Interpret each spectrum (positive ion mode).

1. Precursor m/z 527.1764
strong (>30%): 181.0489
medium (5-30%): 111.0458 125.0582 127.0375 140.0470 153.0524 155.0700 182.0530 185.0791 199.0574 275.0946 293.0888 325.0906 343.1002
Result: Ion C24H31O13+, likely [M+H]+ of C24H30O13; structure open. Likely class: Tannins. Confidence 0.96. RT = 3.2 min.
Structure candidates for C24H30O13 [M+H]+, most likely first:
  10% COc1cc(C(=O)OCC2OC(Oc3cc(OC)c(OC)c(OC)c3)C(O)C(O)C2O)cc(OC)c1O
  7% COc1cc(OC)c(OC2OC(COC(=O)c3cc(OC)c(O)c(OC)c3)C(O)C(O)C2O)c(OC)c1 (in silico)
  83% something else
Fragment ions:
  125.0582: C7H9O2+
  127.0375: C6H7O3+
  153.0524: C8H9O3+
  155.0700: C8H11O3+
  181.0489: C9H9O4+
  185.0791: C9H13O4+
  199.0574: C9H11O5+
  275.0946: C8H19O10+
  325.0906: C15H17O8+
  343.1002: C15H19O9+ loss of C9H12O4

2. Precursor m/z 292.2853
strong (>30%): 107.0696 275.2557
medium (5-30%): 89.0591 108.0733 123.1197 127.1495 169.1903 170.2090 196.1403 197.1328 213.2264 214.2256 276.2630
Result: Ion C16H38NO3+, likely [M+NH4]+ of C16H34O3; structure open. Likely class: Organooxygen compounds. Confidence 0.91. RT = 6.7 min.
Fragment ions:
  107.0696: C4H11O3+ loss of C12H27N
  275.2557: C16H35O3+ loss of NH3

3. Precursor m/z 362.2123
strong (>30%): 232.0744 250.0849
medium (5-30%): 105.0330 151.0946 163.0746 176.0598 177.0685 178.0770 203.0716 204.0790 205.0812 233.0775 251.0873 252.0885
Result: Octocrylene, CCCCC(CC)COC(=O)C(C#N)=C(c1ccccc1)c1ccccc1 or a close isomer (C24H27NO2, [M+H]+). Likely class: Benzene and substituted derivatives. Confidence 0.95. RT = 7.3 min.
Structure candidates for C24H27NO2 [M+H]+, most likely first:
  28% Octocrylene, CCCCC(CC)COC(=O)C(C#N)=C(c1ccccc1)c1ccccc1
  4% octan-2-yl 2-cyano-3,3-diphenylprop-2-enoate, CCCCCCC(C)OC(=O)C(C#N)=C(c1ccccc1)c1ccccc1
  68% something else
Fragment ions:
  105.0330: C7H5O+
  163.0746: C10H11O2+ loss of C14H17N
  177.0685: C14H9+ loss of C10H19NO2
  204.0790: C15H10N+ loss of C9H18O2
  232.0744: C16H10NO+ loss of C8H18O
  250.0849: C16H12NO2+ loss of C8H16

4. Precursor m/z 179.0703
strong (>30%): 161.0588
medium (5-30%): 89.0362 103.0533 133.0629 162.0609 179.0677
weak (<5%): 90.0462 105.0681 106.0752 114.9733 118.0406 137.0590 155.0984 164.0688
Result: The ion is C10H11O3+. Likely class: Cinnamic acids and derivatives. May be an in-source fragment. Confidence 1.00. RT = 7.2 min.
Fragment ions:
  89.0362: C7H5+ loss of C3H6O3
  103.0533: C8H7+ loss of C2H4O3
  133.0629: C9H9O+ loss of CH2O2
  137.0590: C8H9O2+ loss of C2H2O
  161.0588: C10H9O2+ loss of H2O
  179.0677: C10H11O3+ (precursor)

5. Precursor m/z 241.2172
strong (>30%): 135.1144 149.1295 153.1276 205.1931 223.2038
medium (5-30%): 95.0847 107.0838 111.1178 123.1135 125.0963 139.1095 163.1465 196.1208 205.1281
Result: The ion is C15H29O2+. Confidence 0.92. RT = 6.9 min.
Fragment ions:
  95.0847: C7H11+ loss of C8H18O2
  107.0838: C8H11+ loss of C7H18O2
  111.1178: C8H15+ loss of C7H14O2
  125.0963: C8H13O+ loss of C7H16O
  139.1095: C9H15O+ loss of C6H14O
  153.1276: C10H17O+ loss of C5H12O
  163.1465: C12H19+ loss of C3H10O2
  205.1931: C15H25+ loss of 2 H2O
  223.2038: C15H27O+ loss of H2O

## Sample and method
Species: Homo sapiens
MS platform: maXis
Material: skin swab
Project: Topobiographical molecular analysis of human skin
